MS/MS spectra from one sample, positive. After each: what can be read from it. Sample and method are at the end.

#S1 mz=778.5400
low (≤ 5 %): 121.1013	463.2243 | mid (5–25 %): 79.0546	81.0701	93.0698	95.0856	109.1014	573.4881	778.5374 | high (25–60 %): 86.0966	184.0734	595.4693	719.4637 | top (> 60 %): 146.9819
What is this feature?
Ion C42H78NNaO8P+, likely [M+Na]+ of C42H78NO8P; structure open. RT = 5.1 min.
Annotated peaks: m/z 79.0546 C6H7+; m/z 81.0701 C6H9+; m/z 86.0966 C5H12N+; m/z 93.0698 C7H9+; m/z 95.0856 C7H11+; m/z 109.1014 C8H13+; m/z 146.9819 C2H5NaO4P+; m/z 719.4637 C39H69NaO8P+ (loss of C3H9N); m/z 778.5374 precursor

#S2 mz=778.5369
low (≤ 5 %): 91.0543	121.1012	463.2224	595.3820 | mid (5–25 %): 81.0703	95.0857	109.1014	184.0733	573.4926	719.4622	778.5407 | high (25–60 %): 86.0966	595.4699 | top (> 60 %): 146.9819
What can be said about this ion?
Ion C42H78NNaO8P+, likely [M+Na]+ of C42H78NO8P; structure open. RT = 5.0 min.
Annotated peaks: m/z 81.0703 C6H9+; m/z 86.0966 C5H12N+; m/z 95.0857 C7H11+; m/z 109.1014 C8H13+; m/z 146.9819 C2H5NaO4P+; m/z 573.4926 C40H63NO+•; m/z 719.4622 C39H69NaO8P+ (loss of C3H9N); m/z 778.5407 precursor

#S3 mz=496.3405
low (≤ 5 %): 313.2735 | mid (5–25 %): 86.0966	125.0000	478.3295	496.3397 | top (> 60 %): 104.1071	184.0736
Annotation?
Fragments are those of a lysophosphatidylcholine. Mass fits LPC 16:0, C24H50NO7P, as [M+H]+. RT = 5.1 min.
Annotated peaks: m/z 86.0966 C5H12N+; m/z 104.1071 C5H14NO+; m/z 125.0000 C2H6O4P+; m/z 184.0736 C5H15NO4P+; m/z 478.3295 C24H49NO6P+ (loss of H2O); m/z 496.3397 precursor

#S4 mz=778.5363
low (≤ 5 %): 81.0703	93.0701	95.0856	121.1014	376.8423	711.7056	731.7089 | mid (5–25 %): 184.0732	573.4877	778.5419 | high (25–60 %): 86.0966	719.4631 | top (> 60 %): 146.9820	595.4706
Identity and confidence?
Ion C42H78NNaO8P+, likely [M+Na]+ of C42H78NO8P; structure open. RT = 4.9 min.
Annotated peaks: m/z 81.0703 C6H9+; m/z 86.0966 C5H12N+; m/z 95.0856 C7H11+; m/z 121.1014 C9H13+; m/z 146.9820 C2H5NaO4P+; m/z 719.4631 C39H69NaO8P+ (loss of C3H9N); m/z 778.5419 precursor

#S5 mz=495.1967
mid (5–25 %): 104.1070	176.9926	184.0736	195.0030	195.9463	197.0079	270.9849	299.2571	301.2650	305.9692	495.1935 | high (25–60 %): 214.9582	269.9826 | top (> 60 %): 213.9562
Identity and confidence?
Unassigned. RT = 4.9 min

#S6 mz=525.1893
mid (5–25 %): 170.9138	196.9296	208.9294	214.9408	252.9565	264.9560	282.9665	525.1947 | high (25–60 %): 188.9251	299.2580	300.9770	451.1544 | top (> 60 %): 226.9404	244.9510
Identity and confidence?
Unknown. RT = 4.9 min

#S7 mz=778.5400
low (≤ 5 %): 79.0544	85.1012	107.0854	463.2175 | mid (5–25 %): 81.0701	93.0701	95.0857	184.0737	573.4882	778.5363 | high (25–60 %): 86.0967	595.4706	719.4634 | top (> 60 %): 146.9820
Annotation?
Ion C42H78NNaO8P+, likely [M+Na]+ of C42H78NO8P; structure open. Class: Glycerophospholipids. RT = 5.2 min.
Annotated peaks: m/z 79.0544 C6H7+; m/z 81.0701 C6H9+; m/z 86.0967 C5H12N+; m/z 93.0701 C7H9+; m/z 95.0857 C7H11+; m/z 146.9820 C2H5NaO4P+; m/z 719.4634 C39H69NaO8P+ (loss of C3H9N); m/z 778.5363 precursor

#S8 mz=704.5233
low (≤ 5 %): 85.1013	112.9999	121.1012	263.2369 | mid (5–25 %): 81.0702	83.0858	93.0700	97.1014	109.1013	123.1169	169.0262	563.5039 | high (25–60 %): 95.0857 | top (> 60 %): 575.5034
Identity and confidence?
The ion is C38H75NO8P+. RT = 5.1 min.
Annotated peaks: m/z 81.0702 C6H9+; m/z 83.0858 C6H11+; m/z 93.0700 C7H9+; m/z 95.0857 C7H11+; m/z 97.1014 C7H13+; m/z 109.1013 C8H13+; m/z 123.1169 C9H15+; m/z 169.0262 C4H10O5P+; m/z 563.5039 C36H67O4+; m/z 575.5034 C37H67O4+

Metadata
Sample origin: Bacillus cereus
Mass spectrometer: Q Exactive
Preparation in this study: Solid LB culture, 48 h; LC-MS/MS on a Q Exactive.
Sample: genotype: wild type; medium: LB agar; time: 48 h; strain: AH187
Project: Baccereus
Tags: Bacillus cereus mutants
